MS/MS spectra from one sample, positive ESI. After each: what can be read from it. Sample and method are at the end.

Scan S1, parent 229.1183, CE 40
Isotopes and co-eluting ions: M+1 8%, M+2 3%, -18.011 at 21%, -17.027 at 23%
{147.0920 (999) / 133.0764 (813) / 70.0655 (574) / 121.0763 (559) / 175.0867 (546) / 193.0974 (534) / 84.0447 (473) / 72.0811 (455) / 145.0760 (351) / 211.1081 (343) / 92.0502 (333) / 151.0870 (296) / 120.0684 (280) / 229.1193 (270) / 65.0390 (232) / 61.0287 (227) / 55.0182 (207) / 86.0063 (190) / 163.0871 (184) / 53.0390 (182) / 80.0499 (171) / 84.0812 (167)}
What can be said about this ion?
Likely formula C10H16N2O4 ([M+H]+, ion C10H17N2O4+). Confidence 0.96. It comes off at 1.8 min.
Annotated peaks: 53.0390 C4H5+ (C6H12N2O4 lost) | 55.0182 C3H3O+ (C7H14N2O3 lost) | 61.0287 C2H5O2+ (C8H12N2O2 lost) | 65.0390 C5H5+ (C5H12N2O4 lost) | 70.0655 C4H8N+ (C6H9NO4 lost) | 72.0811 C4H10N+ (C6H7NO4 lost) | 80.0499 C5H6N+ (C5H11NO4 lost) | 84.0447 C4H6NO+ (C6H11NO3 lost) | 84.0812 C5H10N+ (C5H7NO4 lost) | 92.0502 C6H6N+ (C4H11NO4 lost) | 120.0684 C7H8N2+• | 121.0763 C7H9N2+ (C3H8O4 lost) | 133.0764 C8H9N2+ (C2H8O4 lost) | 145.0760 C9H9N2+ (CH8O4 lost) | 147.0920 C9H11N2+ (CH6O4 lost) | 151.0870 C8H11N2O+ (C2H6O3 lost) | 163.0871 C9H11N2O+ (CH6O3 lost) | 175.0867 C10H11N2O+ (3 H2O lost) | 193.0974 C10H13N2O2+ (2 H2O lost) | 211.1081 C10H15N2O3+ (H2O lost) | 229.1193 C10H17N2O4+ (precursor)

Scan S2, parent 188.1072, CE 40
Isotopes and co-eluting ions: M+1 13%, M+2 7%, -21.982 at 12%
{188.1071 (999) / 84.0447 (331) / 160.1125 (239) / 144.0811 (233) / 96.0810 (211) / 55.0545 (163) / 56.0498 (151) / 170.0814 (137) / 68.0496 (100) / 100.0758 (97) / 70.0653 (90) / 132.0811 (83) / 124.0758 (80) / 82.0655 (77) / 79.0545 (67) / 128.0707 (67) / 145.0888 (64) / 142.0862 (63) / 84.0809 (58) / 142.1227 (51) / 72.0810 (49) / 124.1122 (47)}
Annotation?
Ion formula C12H14NO+; adduct and structure open. Confidence 0.98. It comes off at 1.8 min.
Annotated peaks: 55.0545 C4H7+ (C8H7NO lost) | 56.0498 C3H6N+ (C9H8O lost) | 68.0496 C4H6N+ (C8H8O lost) | 70.0653 C4H8N+ (C8H6O lost) | 72.0810 C4H10N+ (C8H4O lost) | 79.0545 C6H7+ (C6H7NO lost) | 82.0655 C5H8N+ (C7H6O lost) | 84.0447 C4H6NO+ (C8H8 lost) | 84.0809 C5H10N+ (C7H4O lost) | 96.0810 C6H10N+ (C6H4O lost) | 100.0758 C5H10NO+ (C7H4 lost) | 124.0758 C7H10NO+ (C5H4 lost) | 132.0811 C9H10N+ (C3H4O lost) | 144.0811 C10H10N+ (C2H4O lost) | 145.0888 C10H11N+• | 160.1125 C11H14N+ (CO lost) | 188.1071 C12H14NO+ (precursor)

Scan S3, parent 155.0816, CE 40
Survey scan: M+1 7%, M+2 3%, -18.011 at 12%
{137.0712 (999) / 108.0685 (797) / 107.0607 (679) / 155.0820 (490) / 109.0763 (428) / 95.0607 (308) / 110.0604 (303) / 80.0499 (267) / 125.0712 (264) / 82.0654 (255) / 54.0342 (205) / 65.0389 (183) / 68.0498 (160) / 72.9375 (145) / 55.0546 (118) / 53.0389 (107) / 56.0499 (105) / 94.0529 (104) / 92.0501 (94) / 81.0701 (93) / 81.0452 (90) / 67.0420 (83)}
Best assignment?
Likely formula C7H10N2O2 ([M+H]+, ion C7H11N2O2+). Confidence 0.98. It comes off at 1.8 min.
Annotated peaks: 53.0389 C4H5+ (C3H6N2O2 lost) | 54.0342 C3H4N+ (C4H7NO2 lost) | 55.0546 C4H7+ (C3H4N2O2 lost) | 56.0499 C3H6N+ (C4H5NO2 lost) | 65.0389 C5H5+ (C2H6N2O2 lost) | 68.0498 C4H6N+ (C3H5NO2 lost) | 80.0499 C5H6N+ (C2H5NO2 lost) | 81.0452 C4H5N2+ (C3H6O2 lost) | 81.0701 C6H9+ (CH2N2O2 lost) | 82.0654 C5H8N+ (C2H3NO2 lost) | 92.0501 C6H6N+ (CH5NO2 lost) | 94.0529 C5H6N2+• | 95.0607 C5H7N2+ (C2H4O2 lost) | 107.0607 C6H7N2+ (CH4O2 lost) | 108.0685 C6H8N2+• | 109.0763 C6H9N2+ (CH2O2 lost) | 110.0604 C6H8NO+ (CH3NO lost) | 125.0712 C6H9N2O+ (CH2O lost) | 137.0712 C7H9N2O+ (H2O lost) | 155.0820 C7H11N2O2+ (precursor)
Structure candidates for C7H10N2O2 [M+H]+, most likely first: OCCc1cnc(CO)cn1 (in silico): 11% | not listed: 89%

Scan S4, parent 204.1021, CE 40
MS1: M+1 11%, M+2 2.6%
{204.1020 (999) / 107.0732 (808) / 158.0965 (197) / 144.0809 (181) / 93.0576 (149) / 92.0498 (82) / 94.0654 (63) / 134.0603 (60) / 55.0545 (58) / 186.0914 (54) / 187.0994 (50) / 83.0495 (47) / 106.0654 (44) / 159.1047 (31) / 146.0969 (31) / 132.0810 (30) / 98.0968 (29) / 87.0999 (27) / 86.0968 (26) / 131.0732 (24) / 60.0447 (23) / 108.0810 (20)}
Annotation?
Ion formula C12H14NO2+; adduct and structure open. Confidence 0.99. It comes off at 1.8 min.
Annotated peaks: 55.0545 C4H7+ (C8H7NO2 lost) | 83.0495 C5H7O+ (C7H7NO lost) | 92.0498 C6H6N+ (C6H8O2 lost) | 93.0576 C6H7N+• | 94.0654 C6H8N+ (C6H6O2 lost) | 106.0654 C7H8N+ (C5H6O2 lost) | 107.0732 C7H9N+• | 134.0603 C8H8NO+ (C4H6O lost) | 144.0809 C10H10N+ (C2H4O2 lost) | 158.0965 C11H12N+ (CH2O2 lost) | 186.0914 C12H12NO+ (H2O lost) | 204.1020 C12H14NO2+ (precursor)

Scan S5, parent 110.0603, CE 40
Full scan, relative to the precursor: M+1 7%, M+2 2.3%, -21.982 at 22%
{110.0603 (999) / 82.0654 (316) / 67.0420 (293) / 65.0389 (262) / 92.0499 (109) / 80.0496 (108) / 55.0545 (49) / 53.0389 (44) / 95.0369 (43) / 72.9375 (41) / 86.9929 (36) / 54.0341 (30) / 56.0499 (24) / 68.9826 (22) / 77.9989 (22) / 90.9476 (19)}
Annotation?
Ion formula C6H8NO+; adduct and structure open. Confidence 1.00. It comes off at 1.8 min.
Annotated peaks: 53.0389 C4H5+ (C2H3NO lost) | 54.0341 C3H4N+ (C3H4O lost) | 55.0545 C4H7+ (C2HNO lost) | 56.0499 C3H6N+ (C3H2O lost) | 65.0389 C5H5+ (CH3NO lost) | 80.0496 C5H6N+ (CH2O lost) | 82.0654 C5H8N+ (CO lost) | 92.0499 C6H6N+ (H2O lost) | 95.0369 C5H5NO+• | 110.0603 C6H8NO+ (precursor)

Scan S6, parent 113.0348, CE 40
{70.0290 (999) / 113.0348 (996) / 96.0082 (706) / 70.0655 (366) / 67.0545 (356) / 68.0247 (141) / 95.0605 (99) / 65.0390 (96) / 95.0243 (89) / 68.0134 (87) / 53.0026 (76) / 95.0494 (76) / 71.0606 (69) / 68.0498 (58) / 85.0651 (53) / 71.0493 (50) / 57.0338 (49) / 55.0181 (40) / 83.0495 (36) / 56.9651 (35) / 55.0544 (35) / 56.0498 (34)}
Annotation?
Likely formula C4H4N2O2 ([M+H]+, ion C4H5N2O2+). Confidence 0.98. It comes off at 1.9 min.
Annotated peaks: 53.0026 C3HO+ (CH4N2O lost) | 55.0181 C3H3O+ (CH2N2O lost) | 57.0338 C3H5O+ (CN2O lost) | 68.0134 C3H2NO+ (CH3NO lost) | 70.0290 C3H4NO+ (HNCO lost) | 95.0243 C4H3N2O+ (H2O lost) | 96.0082 C4H2NO2+ (NH3 lost) | 113.0348 C4H5N2O2+ (precursor)
Structure candidates for C4H4N2O2 [M+H]+, most likely first: Uracil, O=c1cc[nH]c(=O)[nH]1: 19% | 4-iminooxazin-3-one, N=c1cco[nH]c1=O: 10% | not listed: 71%

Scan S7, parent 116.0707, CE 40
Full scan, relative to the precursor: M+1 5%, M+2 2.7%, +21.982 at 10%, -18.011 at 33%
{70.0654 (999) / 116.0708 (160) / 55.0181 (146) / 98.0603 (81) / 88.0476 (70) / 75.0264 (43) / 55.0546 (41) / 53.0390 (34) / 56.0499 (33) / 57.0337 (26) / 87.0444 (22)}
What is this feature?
Level 3: related to the [M+H]+ ion of 5-aminolevulinic acid, NCC(=O)CCC(=O)O, with -O (-15.9949 Da). That gives C5H9NO2 ([M+H]+). The scaffold is a hypothesis. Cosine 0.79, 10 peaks. It comes off at 1.9 min.
Annotated peaks: 53.0390 C4H5+ (CH5NO2 lost) | 55.0181 C3H3O+ (C2H7NO lost) | 55.0546 C4H7+ (CH3NO2 lost) | 56.0499 C3H6N+ (C2H4O2 lost) | 57.0337 C3H5O+ (C2H5NO lost) | 70.0654 C4H8N+ (CH2O2 lost) | 98.0603 C5H8NO+ (H2O lost) | 116.0708 C5H10NO2+ (precursor)

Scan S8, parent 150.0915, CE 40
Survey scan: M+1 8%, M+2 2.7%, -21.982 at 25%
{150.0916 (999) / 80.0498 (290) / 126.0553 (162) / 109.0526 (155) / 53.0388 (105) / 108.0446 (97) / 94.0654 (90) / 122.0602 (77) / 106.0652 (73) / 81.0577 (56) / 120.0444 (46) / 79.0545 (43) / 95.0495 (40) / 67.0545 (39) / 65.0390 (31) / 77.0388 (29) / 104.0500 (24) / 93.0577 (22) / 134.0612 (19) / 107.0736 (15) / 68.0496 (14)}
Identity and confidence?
Ion formula C9H12NO+; adduct and structure open. Confidence 0.97. It comes off at 1.9 min.
Annotated peaks: 53.0388 C4H5+ (C5H7NO lost) | 65.0390 C5H5+ (C4H7NO lost) | 67.0545 C5H7+ (C4H5NO lost) | 68.0496 C4H6N+ (C5H6O lost) | 77.0388 C6H5+ (C3H7NO lost) | 79.0545 C6H7+ (C3H5NO lost) | 80.0498 C5H6N+ (C4H6O lost) | 94.0654 C6H8N+ (C3H4O lost) | 95.0495 C6H7O+ (C3H5N lost) | 104.0500 C7H6N+ (C2H6O lost) | 106.0652 C7H8N+ (C2H4O lost) | 108.0446 C6H6NO+ (C3H6 lost) | 109.0526 C6H7NO+• | 120.0444 C7H6NO+ (C2H6 lost) | 122.0602 C7H8NO+ (C2H4 lost) | 134.0612 C8H8NO+ (CH4 lost) | 150.0916 C9H12NO+ (precursor)

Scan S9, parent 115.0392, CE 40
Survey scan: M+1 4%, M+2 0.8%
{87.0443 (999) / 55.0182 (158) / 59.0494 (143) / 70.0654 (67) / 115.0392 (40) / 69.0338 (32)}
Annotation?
Ion formula C5H7O3+; adduct and structure open. Confidence 1.00. It comes off at 2.0 min.
Annotated peaks: 55.0182 C3H3O+ (C2H4O2 lost) | 59.0494 C3H7O+ (C2O2 lost) | 87.0443 C4H7O2+ (CO lost) | 115.0392 C5H7O3+ (precursor)

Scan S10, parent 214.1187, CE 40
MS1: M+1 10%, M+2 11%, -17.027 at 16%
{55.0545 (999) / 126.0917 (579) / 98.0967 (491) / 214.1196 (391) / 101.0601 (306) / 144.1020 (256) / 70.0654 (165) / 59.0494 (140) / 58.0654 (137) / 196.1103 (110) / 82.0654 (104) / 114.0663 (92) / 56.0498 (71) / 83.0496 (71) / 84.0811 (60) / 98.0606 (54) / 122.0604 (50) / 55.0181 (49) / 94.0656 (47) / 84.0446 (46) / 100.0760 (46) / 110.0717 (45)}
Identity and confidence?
Likely formula C9H15N3O3 ([M+H]+, ion C9H16N3O3+). Confidence 0.90. It comes off at 2.0 min.
Annotated peaks: 55.0181 C3H3O+ (C6H13N3O2 lost) | 55.0545 C4H7+ (C5H9N3O3 lost) | 56.0498 C3H6N+ (C6H10N2O3 lost) | 58.0654 C3H8N+ (C6H8N2O3 lost) | 59.0494 C3H7O+ (C6H9N3O2 lost) | 70.0654 C4H8N+ (C5H8N2O3 lost) | 82.0654 C5H8N+ (C4H8N2O3 lost) | 83.0496 C5H7O+ (C4H9N3O2 lost) | 84.0446 C4H6NO+ (C5H10N2O2 lost) | 84.0811 C5H10N+ (C4H6N2O3 lost) | 94.0656 C6H8N+ (C3H8N2O3 lost) | 98.0606 C5H8NO+ (C4H8N2O2 lost) | 98.0967 C6H12N+ (C3H4N2O3 lost) | 100.0760 C5H10NO+ (C4H6N2O2 lost) | 101.0601 C5H9O2+ (C4H7N3O lost) | 110.0717 C5H8N3+ (C4H8O3 lost) | 114.0663 C4H8N3O+ (C5H8O2 lost) | 122.0604 C7H8NO+ (C2H8N2O2 lost) | 126.0917 C7H12NO+ (C2H4N2O2 lost) | 144.1020 C7H14NO2+ (C2H2N2O lost) | 214.1196 C9H16N3O3+ (precursor)

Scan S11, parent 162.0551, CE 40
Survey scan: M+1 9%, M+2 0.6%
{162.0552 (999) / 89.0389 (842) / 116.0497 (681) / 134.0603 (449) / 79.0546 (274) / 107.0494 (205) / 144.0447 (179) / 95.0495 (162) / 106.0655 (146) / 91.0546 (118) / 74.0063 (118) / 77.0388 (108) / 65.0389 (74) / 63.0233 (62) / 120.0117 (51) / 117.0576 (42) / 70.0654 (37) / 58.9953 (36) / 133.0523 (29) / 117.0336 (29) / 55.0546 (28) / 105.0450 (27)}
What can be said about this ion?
Likely formula C9H7NO2 ([M+H]+, ion C9H8NO2+). Confidence 0.97. It comes off at 2.1 min.
Annotated peaks: 63.0233 C5H3+ (C4H5NO2 lost) | 65.0389 C5H5+ (C4H3NO2 lost) | 77.0388 C6H5+ (C3H3NO2 lost) | 79.0546 C6H7+ (C3HNO2 lost) | 89.0389 C7H5+ (C2H3NO2 lost) | 91.0546 C7H7+ (C2HNO2 lost) | 95.0495 C6H7O+ (C3HNO lost) | 106.0655 C7H8N+ (C2O2 lost) | 107.0494 C7H7O+ (C2HNO lost) | 116.0497 C8H6N+ (CH2O2 lost) | 134.0603 C8H8NO+ (CO lost) | 144.0447 C9H6NO+ (H2O lost) | 162.0552 C9H8NO2+ (precursor)

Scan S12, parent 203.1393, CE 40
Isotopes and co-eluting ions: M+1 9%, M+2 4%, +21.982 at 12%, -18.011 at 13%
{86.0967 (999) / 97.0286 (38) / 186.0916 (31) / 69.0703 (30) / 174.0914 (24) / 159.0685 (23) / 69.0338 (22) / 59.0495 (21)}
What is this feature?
Ion formula C9H19N2O3+; adduct and structure open. Confidence 1.00. It comes off at 2.1 min.
Annotated peaks: 86.0967 C5H12N+ (C4H7NO3 lost)

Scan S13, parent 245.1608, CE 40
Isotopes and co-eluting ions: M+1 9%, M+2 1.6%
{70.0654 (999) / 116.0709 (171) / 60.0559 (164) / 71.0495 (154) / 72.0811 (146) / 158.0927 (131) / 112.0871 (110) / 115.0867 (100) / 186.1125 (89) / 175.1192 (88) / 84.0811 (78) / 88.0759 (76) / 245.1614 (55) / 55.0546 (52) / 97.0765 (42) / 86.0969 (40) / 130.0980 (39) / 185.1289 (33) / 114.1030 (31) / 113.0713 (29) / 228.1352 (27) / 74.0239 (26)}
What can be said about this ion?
Level 2: C4:0 N-Acyl Arginine | C10H20N4O3 | [M+H]+ | CCCC(=O)NC(CCCN=C(N)N)C(=O)O. It comes off at 2.2 min.
Annotated peaks: 70.0654 C4H8N+ (C6H13N3O3 lost) | 71.0495 C4H7O+ (piece *C(=O)CCC) | 72.0811 C4H10N+ (C6H11N3O3 lost) | 74.0239 C2H4NO2+ (C8H17N3O lost) | 88.0759 C4H10NO+ (piece *NC(=O)CCC) | 97.0765 C5H9N2+ (C5H12N2O3 lost) | 112.0871 C5H10N3+ (C5H11NO3 lost) | 113.0713 C5H9N2O+ (C5H12N2O2 lost) | 114.1030 C5H12N3+ (C5H9NO3 lost) | 115.0867 C5H11N2O+ (C5H10N2O2 lost) | 116.0709 C5H10NO2+ (C5H11N3O lost) | 130.0980 C5H12N3O+ (C5H9NO2 lost) | 158.0927 C6H12N3O2+ (piece *C(CCCN=C(N)N)C(=O)O) | 175.1192 C6H15N4O2+ (piece *NC(CCCN=C(N)N)C(=O)O) | 185.1289 C9H17N2O2+ (CH4N2O lost) | 186.1125 C9H16NO3+ (piece *CCCC(NC(=O)CCC)C(=O)O) | 228.1352 C10H18N3O3+ (NH3 lost) | 245.1614 C10H21N4O3+ (precursor)

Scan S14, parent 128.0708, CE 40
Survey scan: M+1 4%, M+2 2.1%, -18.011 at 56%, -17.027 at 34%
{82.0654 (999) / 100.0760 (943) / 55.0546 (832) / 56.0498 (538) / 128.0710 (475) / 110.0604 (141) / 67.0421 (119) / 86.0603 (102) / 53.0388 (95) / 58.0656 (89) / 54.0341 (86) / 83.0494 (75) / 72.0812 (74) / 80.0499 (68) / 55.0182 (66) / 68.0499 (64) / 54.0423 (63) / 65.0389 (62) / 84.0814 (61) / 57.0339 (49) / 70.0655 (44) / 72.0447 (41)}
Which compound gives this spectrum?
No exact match. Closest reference: adipic acid, O=C(O)CCCCC(=O)O ([M+H-H2O]+ 129.0546), shifted by -0.9840 (+HN -O). Ion formula C6H10NO2+. The formula is firmer than the structure. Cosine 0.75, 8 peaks. It comes off at 2.2 min.
Annotated peaks: 53.0388 C4H5+ (C2H5NO2 lost) | 55.0546 C4H7+ (C2H3NO2 lost) | 58.0656 C3H8N+ (C3H2O2 lost) | 82.0654 C5H8N+ (CH2O2 lost) | 83.0494 C5H7O+ (CH3NO lost) | 84.0814 C5H10N+ (CO2 lost) | 100.0760 C5H10NO+ (CO lost) | 110.0604 C6H8NO+ (H2O lost) | 128.0710 C6H10NO2+ (precursor)

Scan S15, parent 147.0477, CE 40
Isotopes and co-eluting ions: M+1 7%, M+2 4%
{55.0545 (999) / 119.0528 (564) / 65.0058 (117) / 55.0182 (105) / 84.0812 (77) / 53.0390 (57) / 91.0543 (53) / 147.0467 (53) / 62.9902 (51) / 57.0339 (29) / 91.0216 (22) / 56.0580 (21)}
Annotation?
Ion formula C6H11O2S+; adduct and structure open. Confidence 0.99. It comes off at 2.2 min.
Annotated peaks: 53.0390 C4H5+ (C2H6O2S lost) | 55.0182 C3H3O+ (C3H8OS lost) | 55.0545 C4H7+ (C2H4O2S lost) | 62.9902 CH3OS+ (C5H8O lost) | 65.0058 CH5OS+ (C5H6O lost) | 119.0528 C5H11OS+ (CO lost) | 147.0467 C6H11O2S+ (precursor)

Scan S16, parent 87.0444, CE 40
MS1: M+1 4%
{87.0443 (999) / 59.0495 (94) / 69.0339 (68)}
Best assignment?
Ion formula C4H7O2+; adduct and structure open. Confidence 0.92. It comes off at 2.2 min.
Annotated peaks: 59.0495 C3H7O+ (CO lost) | 69.0339 C4H5O+ (H2O lost) | 87.0443 C4H7O2+ (precursor)
Structure candidates for C4H6O2 [M+H]+, most likely first: 1,4-Butynediol, OCC#CCO: 7% | CC(O)=CC=O: 6% | 3,3-dimethyloxiran-2-one, CC1(C)OC1=O: 5% | not listed: 82%

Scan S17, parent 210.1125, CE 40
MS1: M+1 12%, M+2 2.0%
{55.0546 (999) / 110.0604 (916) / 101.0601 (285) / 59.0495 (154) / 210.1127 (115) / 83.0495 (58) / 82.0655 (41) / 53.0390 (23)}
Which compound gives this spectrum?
Ion formula C11H16NO3+; adduct and structure open. Confidence 0.99. It comes off at 2.2 min.
Annotated peaks: 55.0546 C4H7+ (C7H9NO3 lost) | 59.0495 C3H7O+ (C8H9NO2 lost) | 82.0655 C5H8N+ (C6H8O3 lost) | 83.0495 C5H7O+ (C6H9NO2 lost) | 101.0601 C5H9O2+ (C6H7NO lost) | 110.0604 C6H8NO+ (C5H8O2 lost) | 210.1127 C11H16NO3+ (precursor)
Structure candidates for C11H15NO3 [M+H]+, most likely first: 5-(4-methyl-2-oxo-1-pyridinyl)pentanoic acid, Cc1ccn(CCCCC(=O)O)c(=O)c1: 6% | 5-(3-methyl-2-oxo-1-pyridinyl)pentanoic acid, Cc1cccn(CCCCC(=O)O)c1=O: 4% | not listed: 90%

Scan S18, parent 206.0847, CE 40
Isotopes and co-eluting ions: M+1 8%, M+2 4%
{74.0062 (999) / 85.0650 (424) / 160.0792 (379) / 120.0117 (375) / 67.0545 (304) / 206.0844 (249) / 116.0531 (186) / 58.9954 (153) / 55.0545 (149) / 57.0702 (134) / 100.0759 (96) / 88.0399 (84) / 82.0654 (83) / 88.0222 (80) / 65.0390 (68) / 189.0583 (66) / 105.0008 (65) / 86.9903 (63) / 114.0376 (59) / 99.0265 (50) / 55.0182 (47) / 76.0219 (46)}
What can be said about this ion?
Ion formula C8H16NO3S+; adduct and structure open. Confidence 0.96. It comes off at 2.2 min.
Annotated peaks: 55.0182 C3H3O+ (C5H13NO2S lost) | 55.0545 C4H7+ (C4H9NO3S lost) | 57.0702 C4H9+ (C4H7NO3S lost) | 58.9954 C2H3S+ (C6H13NO3 lost) | 65.0390 C5H5+ (C3H11NO3S lost) | 67.0545 C5H7+ (C3H9NO3S lost) | 74.0062 C2H4NS+ (C6H12O3 lost) | 76.0219 C2H6NS+ (C6H10O3 lost) | 82.0654 C5H8N+ (C3H8O3S lost) | 85.0650 C5H9O+ (C3H7NO2S lost) | 86.9903 C3H3OS+ (C5H13NO2 lost) | 88.0222 C3H6NS+ (C5H10O3 lost) | 88.0399 C3H6NO2+ (C5H10OS lost) | 99.0265 C5H7S+ (C3H9NO3 lost) | 100.0759 C5H10NO+ (C3H6O2S lost) | 105.0008 C3H5O2S+ (C5H11NO lost) | 114.0376 C5H8NS+ (C3H8O3 lost) | 116.0531 C5H10NS+ (C3H6O3 lost) | 120.0117 C3H6NO2S+ (C5H10O lost) | 160.0792 C7H14NOS+ (CH2O2 lost) | 189.0583 C8H13O3S+ (NH3 lost) | 206.0844 C8H16NO3S+ (precursor)
Structure candidates for C8H15NO3S [M+H]+, most likely first: 2-amino-3-(2-methyloxolan-3-yl)sulfanylpropanoic acid, CC1OCCC1SCC(N)C(=O)O: 25% | 2-amino-3-(oxolan-2-ylmethylsulfanyl)propanoic acid, NC(CSCC1CCCO1)C(=O)O: 21% | not listed: 54%

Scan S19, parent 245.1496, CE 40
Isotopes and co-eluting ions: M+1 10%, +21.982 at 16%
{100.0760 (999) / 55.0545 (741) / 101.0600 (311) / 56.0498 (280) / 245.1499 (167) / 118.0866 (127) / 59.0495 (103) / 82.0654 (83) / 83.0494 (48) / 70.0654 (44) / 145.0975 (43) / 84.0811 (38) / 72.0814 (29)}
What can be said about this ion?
Ion formula C11H21N2O4+; adduct and structure open. Confidence 0.98. It comes off at 2.3 min.
Annotated peaks: 55.0545 C4H7+ (C7H14N2O4 lost) | 56.0498 C3H6N+ (C8H15NO4 lost) | 59.0495 C3H7O+ (C8H14N2O3 lost) | 70.0654 C4H8N+ (C7H13NO4 lost) | 82.0654 C5H8N+ (C6H13NO4 lost) | 83.0494 C5H7O+ (C6H14N2O3 lost) | 100.0760 C5H10NO+ (C6H11NO3 lost) | 101.0600 C5H9O2+ (C6H12N2O2 lost) | 118.0866 C5H12NO2+ (C6H9NO2 lost) | 145.0975 C6H13N2O2+ (C5H8O2 lost) | 245.1499 C11H21N2O4+ (precursor)

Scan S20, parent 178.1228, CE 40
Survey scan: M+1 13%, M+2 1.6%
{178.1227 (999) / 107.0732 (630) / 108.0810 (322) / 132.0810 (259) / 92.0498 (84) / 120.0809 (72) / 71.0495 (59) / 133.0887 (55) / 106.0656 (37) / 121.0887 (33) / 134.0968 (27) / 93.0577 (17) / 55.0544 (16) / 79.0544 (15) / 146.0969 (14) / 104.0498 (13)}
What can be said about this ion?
Ion formula C11H16NO+; adduct and structure open. Confidence 0.99. It comes off at 2.3 min.
Annotated peaks: 71.0495 C4H7O+ (C7H9N lost) | 92.0498 C6H6N+ (C5H10O lost) | 106.0656 C7H8N+ (C4H8O lost) | 107.0732 C7H9N+• | 108.0810 C7H10N+ (C4H6O lost) | 120.0809 C8H10N+ (C3H6O lost) | 132.0810 C9H10N+ (C2H6O lost) | 134.0968 C9H12N+ (C2H4O lost) | 178.1227 C11H16NO+ (precursor)

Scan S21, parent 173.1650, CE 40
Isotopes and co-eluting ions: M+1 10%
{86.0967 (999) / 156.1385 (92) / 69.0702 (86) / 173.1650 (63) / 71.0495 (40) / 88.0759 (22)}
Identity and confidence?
Likely formula C9H20N2O ([M+H]+, ion C9H21N2O+). Confidence 0.99. It comes off at 2.4 min.
Annotated peaks: 69.0702 C5H9+ (C4H12N2O lost) | 86.0967 C5H12N+ (C4H9NO lost) | 156.1385 C9H18NO+ (NH3 lost) | 173.1650 C9H21N2O+ (precursor)
Structure candidates for C9H20N2O [M+H]+, most likely first: N-(5-aminopentyl)butanamide, CCCC(=O)NCCCCCN (in silico): 11% | N-(5-aminopentyl)-2-methylpropanamide, CC(C)C(=O)NCCCCCN: 5% | not listed: 84%

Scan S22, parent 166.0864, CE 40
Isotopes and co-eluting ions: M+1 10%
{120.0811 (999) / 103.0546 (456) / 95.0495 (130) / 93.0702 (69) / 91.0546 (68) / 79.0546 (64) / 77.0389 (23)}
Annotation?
C9H11NO2, seen as [M+H]+. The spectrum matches Phenylalanine, c1cccc(CC(N)C(=O)O)c1 (MSI level 2). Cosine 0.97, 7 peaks. It comes off at 2.4 min.
Annotated peaks: 79.0546 C6H7+ (piece *c1ccccc1) | 91.0546 C7H7+ benzyl/tropylium | 93.0702 C7H9+ (piece *Cc1ccccc1) | 95.0495 C6H7O+ (C3H5NO lost) | 103.0546 C8H7+ (CH5NO2 lost) | 120.0811 C8H10N+ phenylalanine immonium

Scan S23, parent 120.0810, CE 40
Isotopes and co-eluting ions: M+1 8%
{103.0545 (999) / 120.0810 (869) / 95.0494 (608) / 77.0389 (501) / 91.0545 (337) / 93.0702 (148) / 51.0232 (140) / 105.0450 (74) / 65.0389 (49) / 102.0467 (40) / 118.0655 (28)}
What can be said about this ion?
Ion formula C8H10N+; adduct and structure open. May be an in-source fragment. Confidence 1.00. Co-elutes with S22, which gives this ion as a fragment: possibly formed in the source. It comes off at 2.4 min.
Annotated peaks: 51.0232 C4H3+ (C4H7N lost) | 65.0389 C5H5+ (C3H5N lost) | 77.0389 C6H5+ (C2H5N lost) | 91.0545 C7H7+ (CH3N lost) | 93.0702 C7H9+ (HCN lost) | 103.0545 C8H7+ (NH3 lost) | 120.0810 C8H10N+ (precursor)

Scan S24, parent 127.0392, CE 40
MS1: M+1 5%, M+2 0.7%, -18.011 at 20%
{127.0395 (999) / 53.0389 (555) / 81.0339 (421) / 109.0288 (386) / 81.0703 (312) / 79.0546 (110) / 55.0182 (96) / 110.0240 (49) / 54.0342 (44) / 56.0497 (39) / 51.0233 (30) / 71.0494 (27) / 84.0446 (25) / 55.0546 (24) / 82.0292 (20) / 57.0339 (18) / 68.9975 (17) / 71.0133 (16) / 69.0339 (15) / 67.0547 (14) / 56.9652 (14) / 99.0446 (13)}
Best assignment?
[M+H]+ of C6H6O3. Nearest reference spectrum Maltol, c1cc(=O)c(O)c(C)o1; the fit is partial, so an isomer is as likely. Could also be 5-Hydroxymethyl-2-furancarboxaldehyde (O=Cc1ccc(CO)o1). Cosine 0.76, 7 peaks. It comes off at 2.4 min.
Annotated peaks: 53.0389 C4H5+ (C2H2O3 lost) | 55.0182 C3H3O+ (C3H4O2 lost) | 68.9975 C3HO2+ (C3H6O lost) | 71.0133 C3H3O2+ (C3H4O lost) | 81.0339 C5H5O+ (CH2O2 lost) | 109.0288 C6H5O2+ (H2O lost) | 127.0395 C6H7O3+ (precursor)

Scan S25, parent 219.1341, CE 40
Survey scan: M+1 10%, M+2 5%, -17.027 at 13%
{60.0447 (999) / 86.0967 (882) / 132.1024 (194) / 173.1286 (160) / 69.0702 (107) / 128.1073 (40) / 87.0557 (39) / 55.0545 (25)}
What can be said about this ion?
[M+H]+, C9H18N2O4, N(C(=O)C(N)CO)C(CC(C)C)C(=O)O, Serylleucine [level 2] No standard was run, so an isomer is possible. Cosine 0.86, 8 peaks. It comes off at 2.5 min.
Annotated peaks: 60.0447 C2H6NO+ (C7H13NO3 lost) | 69.0702 C5H9+ (C4H10N2O4 lost) | 86.0967 C5H12N+ (C4H7NO4 lost) | 87.0557 C3H7N2O+ (C6H12O3 lost) | 128.1073 C7H14NO+ (C2H5NO3 lost) | 132.1024 C6H14NO2+ (C3H5NO2 lost) | 173.1286 C8H17N2O2+ (CH2O2 lost)

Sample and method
Species: Homo sapiens
MS platform: Thermo Fusion Tribrid Orbitrap
Sample: material: feces; extract: 80% methanol with 0.1% formic acid; treatment: defined diet; chromatography: Reversed phase; BEH C18 column (2.1 × 100 mm, 1.7 µm particle size; )
Data set: Global profiling for human feces
Repository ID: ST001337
